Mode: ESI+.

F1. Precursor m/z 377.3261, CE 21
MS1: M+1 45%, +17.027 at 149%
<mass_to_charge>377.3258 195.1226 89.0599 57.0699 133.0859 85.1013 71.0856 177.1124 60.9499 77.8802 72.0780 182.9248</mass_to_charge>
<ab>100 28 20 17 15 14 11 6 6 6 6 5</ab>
<label>"precursor" "C8H19O5+" "" "C4H9+" "" "C6H13+" "C5H11+" "" "" "" "" ""</label>
-> The ion is C21H45O5+. Likely class: Organooxygen compounds. Estimated probability 1.00. Retention time: 4.6 min.

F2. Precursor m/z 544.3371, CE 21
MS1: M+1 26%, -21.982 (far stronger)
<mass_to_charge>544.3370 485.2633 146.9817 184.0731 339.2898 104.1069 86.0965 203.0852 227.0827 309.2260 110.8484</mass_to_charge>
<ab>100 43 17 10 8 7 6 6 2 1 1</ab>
<label>"precursor" "C23H43NaO7P+ loss of C3H9N" "C2H5NaO4P+" "" "C21H39O3+" "C5H14NO+" "C5H12N+" "C16H11+" "" "" ""</label>
-> Likely formula C26H52NO7P ([M+Na]+, ion C26H52NNaO7P+). Likely class: Glycerophospholipids. Estimated probability 0.95. Retention time: 4.7 min.

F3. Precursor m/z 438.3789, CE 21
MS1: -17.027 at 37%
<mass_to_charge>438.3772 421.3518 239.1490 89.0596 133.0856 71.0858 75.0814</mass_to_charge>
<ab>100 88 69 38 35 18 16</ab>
<label>"precursor" "C23H49O6+ loss of NH3" "C10H23O6+" "" "" "C5H11+" "C4H11O+"</label>
-> Likely formula C23H48O6 ([M+NH4]+, ion C23H52NO6+). Likely class: Organooxygen compounds. Estimated probability 0.95. Retention time: 4.6 min.
Candidates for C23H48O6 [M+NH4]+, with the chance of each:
2-[2-[2-[2-(2-tridecoxyethoxy)ethoxy]ethoxy]ethoxy]ethanol, CCCCCCCCCCCCCOCCOCCOCCOCCOCCO 0.16
CCCCCCCCCCCC(C)OCCOCCOCCOCCOCCO (in silico) 0.08
CC(C)CC(C)CCCC(C)CCOCCOCCOCCOCCOCCO 0.03
something else 0.73

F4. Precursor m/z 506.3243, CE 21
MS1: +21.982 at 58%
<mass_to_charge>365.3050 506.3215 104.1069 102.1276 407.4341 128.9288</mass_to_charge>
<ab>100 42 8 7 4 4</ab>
<label>"C23H41O3+" "precursor" "" "C6H16N+" "" ""</label>
-> Level 3: LPE 20:2 | C25H48NO7P | [M+H]+. Double-bond position and branching are not determined. Retention time: 4.8 min.

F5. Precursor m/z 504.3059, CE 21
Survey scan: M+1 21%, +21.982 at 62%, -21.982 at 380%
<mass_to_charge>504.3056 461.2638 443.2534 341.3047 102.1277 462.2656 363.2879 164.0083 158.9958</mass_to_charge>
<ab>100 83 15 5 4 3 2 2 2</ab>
<label>"precursor" "C21H43NaO7P+ loss of C2H5N" "C21H41NaO6P+ loss of C2H7NO" "C21H41O3+" "C6H16N+" "" "" "" ""</label>
-> [M+Na]+ of LPE 18:0, C23H48NO7P. Estimated probability 0.93. Retention time: 5.1 min.

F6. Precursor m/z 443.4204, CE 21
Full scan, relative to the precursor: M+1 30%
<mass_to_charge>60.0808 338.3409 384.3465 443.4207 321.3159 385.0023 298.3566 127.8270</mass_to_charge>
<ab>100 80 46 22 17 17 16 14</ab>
<label>"C3H10N+" "C22H44NO+" "C23H46NO3+ loss of C3H9N" "precursor" "" "" "" ""</label>
-> The ion is C26H55N2O3+. Estimated probability 0.96. Retention time: 5.3 min.

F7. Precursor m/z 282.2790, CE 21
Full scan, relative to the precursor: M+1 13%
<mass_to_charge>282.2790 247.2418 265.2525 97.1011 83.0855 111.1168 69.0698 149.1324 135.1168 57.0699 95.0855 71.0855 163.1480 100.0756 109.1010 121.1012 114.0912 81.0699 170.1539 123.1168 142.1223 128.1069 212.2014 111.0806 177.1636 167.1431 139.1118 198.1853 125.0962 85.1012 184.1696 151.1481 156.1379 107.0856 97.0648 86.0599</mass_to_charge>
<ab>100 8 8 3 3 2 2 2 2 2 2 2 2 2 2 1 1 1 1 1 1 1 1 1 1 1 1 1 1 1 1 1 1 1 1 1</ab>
<label>"precursor" "C18H31+ loss of H2O + NH3" "C18H33O+ loss of NH3" "C7H13+" "C6H11+" "C8H15+" "C5H9+" "C11H17+" "C10H15+" "C4H9+" "C7H11+" "C5H11+" "" "C5H10NO+" "C8H13+" "C9H13+" "C6H12NO+" "C6H9+" "C10H20NO+" "C9H15+" "C8H16NO+" "C7H14NO+" "C13H26NO+ loss of C5H10" "C7H11O+" "" "C11H19O+" "C9H15O+" "C12H24NO+ loss of C6H12" "C8H13O+" "C6H13+" "C11H22NO+ loss of C7H14" "C11H19+" "C9H18NO+" "C8H11+" "C6H9O+" "C4H8NO+"</label>
-> The ion is C18H36NO+. Likely class: Fatty Acyls. Estimated probability 1.00. Retention time: 5.2 min.

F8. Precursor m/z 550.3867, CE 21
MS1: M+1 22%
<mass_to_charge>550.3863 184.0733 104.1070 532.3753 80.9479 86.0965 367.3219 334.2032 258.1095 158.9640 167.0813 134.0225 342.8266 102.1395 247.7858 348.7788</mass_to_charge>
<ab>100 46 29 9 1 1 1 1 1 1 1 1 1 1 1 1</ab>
<label>"precursor" "C5H15NO4P+" "C5H14NO+" "C28H55NO6P+ loss of H2O" "" "" "" "" "" "" "" "" "" "" "" ""</label>
-> Fragments are those of a lysophosphatidylcholine. Mass fits LPC 20:1, C28H56NO7P, as [M+H]+. Double-bond position and branching are not determined. Retention time: 5.3 min.

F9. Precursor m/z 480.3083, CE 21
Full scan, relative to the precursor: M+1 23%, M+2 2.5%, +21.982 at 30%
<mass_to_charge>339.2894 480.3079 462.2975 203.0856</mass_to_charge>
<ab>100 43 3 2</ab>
<label>"C21H39O3+" "precursor" "" ""</label>
-> LPE 18:1, C23H46NO7P, [M+H]+; lysophosphatidylethanolamine by its class-specific fragments. Double-bond position and branching are not determined. Retention time: 4.7 min.

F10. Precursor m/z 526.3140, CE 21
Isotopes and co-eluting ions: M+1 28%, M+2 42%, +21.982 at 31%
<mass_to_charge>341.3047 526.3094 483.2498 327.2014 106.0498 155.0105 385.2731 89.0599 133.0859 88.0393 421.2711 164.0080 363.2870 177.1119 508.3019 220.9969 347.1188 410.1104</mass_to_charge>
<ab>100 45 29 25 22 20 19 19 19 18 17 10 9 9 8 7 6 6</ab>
<label>"C21H41O3+" "precursor" "" "" "C3H8NO3+" "C3H8O5P+" "" "" "C6H13O3+" "" "C21H42O6P+" "" "" "C8H17O4+" "" "" "" ""</label>
-> Level 3: C24H48NO9P | [M+H]+ | LPS 18:0 or isomer. Compound class: lysophosphatidylserine. Retention time: 4.8 min.

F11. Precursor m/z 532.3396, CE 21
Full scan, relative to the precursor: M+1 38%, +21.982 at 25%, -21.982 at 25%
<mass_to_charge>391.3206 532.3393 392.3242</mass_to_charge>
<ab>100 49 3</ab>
<label>"C25H43O3+" "precursor" ""</label>
-> lysophosphatidylethanolamine; LPE 22:3; C27H50NO7P; [M+H]+. The chain is known only by its carbons and double bonds. Retention time: 5.0 min.

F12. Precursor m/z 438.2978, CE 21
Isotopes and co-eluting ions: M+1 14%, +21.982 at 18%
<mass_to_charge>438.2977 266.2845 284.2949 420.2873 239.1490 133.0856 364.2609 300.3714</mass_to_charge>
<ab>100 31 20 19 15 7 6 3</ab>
<label>"precursor" "C18H36N+" "C18H38NO+" "C21H43NO5P+ loss of H2O" "" "" "C18H39NO4P+ loss of C3H6O2" ""</label>
-> [M+H]+ of LPE O-16:1, C21H44NO6P. Estimated probability 0.90. Retention time: 4.9 min.

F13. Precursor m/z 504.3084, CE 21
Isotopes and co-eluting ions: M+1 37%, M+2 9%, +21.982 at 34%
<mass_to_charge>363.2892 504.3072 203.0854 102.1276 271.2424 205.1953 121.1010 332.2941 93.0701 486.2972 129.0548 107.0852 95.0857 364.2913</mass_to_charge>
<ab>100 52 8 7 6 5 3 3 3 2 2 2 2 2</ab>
<label>"C23H39O3+" "precursor" "C16H11+" "C6H16N+" "C20H31+" "C15H25+" "" "" "" "" "" "" "" ""</label>
-> Lipid: LPE 20:3 (C25H46NO7P, [M+H]+). Retention time: 4.7 min.

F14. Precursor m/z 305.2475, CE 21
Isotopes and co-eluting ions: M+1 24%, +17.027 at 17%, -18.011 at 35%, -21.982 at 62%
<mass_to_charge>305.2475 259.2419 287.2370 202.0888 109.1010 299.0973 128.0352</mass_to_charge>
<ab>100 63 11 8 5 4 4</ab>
<label>"precursor" "C19H31+ loss of CH2O2" "C20H31O+ loss of H2O" "" "C8H13+" "" ""</label>
-> The ion is C20H33O2+. Likely class: Prenol lipids. Estimated probability 1.00. Retention time: 5.0 min.

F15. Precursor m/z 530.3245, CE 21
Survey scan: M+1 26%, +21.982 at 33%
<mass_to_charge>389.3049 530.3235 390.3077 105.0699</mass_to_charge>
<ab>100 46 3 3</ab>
<label>"C25H41O3+" "precursor" "" ""</label>
-> LPE 22:4, C27H48NO7P, [M+H]+; lysophosphatidylethanolamine by its class-specific fragments. The chain is known only by its carbons and double bonds. Retention time: 4.7 min.

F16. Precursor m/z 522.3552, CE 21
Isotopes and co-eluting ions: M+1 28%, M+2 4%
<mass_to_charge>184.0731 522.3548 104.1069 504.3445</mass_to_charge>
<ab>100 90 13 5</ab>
<label>"C5H15NO4P+" "precursor" "C5H14NO+" "C26H51NO6P+ loss of H2O"</label>
-> Lipid: LPC 18:1 (C26H52NO7P, [M+H]+). The chain is known only by its carbons and double bonds. Retention time: 4.7 min.

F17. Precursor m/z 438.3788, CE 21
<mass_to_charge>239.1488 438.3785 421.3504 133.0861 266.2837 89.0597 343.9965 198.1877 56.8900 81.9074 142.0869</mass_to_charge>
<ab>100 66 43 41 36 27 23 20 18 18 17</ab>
<label>"C10H23O6+" "precursor" "" "" "" "" "" "" "" "" ""</label>
-> Likely formula C23H48O6 ([M+NH4]+, ion C23H52NO6+). Likely class: Organooxygen compounds. Estimated probability 0.93. Retention time: 5.0 min.
Candidates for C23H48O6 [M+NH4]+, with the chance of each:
2-[2-[2-[2-(2-tridecoxyethoxy)ethoxy]ethoxy]ethoxy]ethanol, CCCCCCCCCCCCCOCCOCCOCCOCCOCCO 0.15
CCCCCCCCCCCC(C)OCCOCCOCCOCCOCCO (in silico) 0.08
CC(C)CC(C)CCCC(C)CCOCCOCCOCCOCCOCCO 0.03
something else 0.74

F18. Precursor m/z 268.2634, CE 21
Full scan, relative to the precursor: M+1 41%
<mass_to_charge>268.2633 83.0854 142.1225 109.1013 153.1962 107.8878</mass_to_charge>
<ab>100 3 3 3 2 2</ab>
<label>"precursor" "C6H11+" "C8H16NO+" "C8H13+" "" ""</label>
-> The ion is C17H34NO+. Estimated probability 0.96. Retention time: 5.2 min.
Candidates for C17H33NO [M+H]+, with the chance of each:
CCCCCC1C(CC)CC(CCO)C2CCCN12 0.11
N-tetradecylprop-2-enamide, C=CC(=O)NCCCCCCCCCCCCCC 0.06
something else 0.83

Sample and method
Source: Homo sapiens; human cytomegalovirus
MS platform: Thermo Orbitrap Exploris 240
Sample: strain: primary human foreskin fibroblasts (HFF); method: positive mode, reversed phase C18; dose: 100 ug/mL; treatment: HCMV infection with phosphonoacetic acid; time: 72 hours post infection; material: cultured primary fibroblast cells
Data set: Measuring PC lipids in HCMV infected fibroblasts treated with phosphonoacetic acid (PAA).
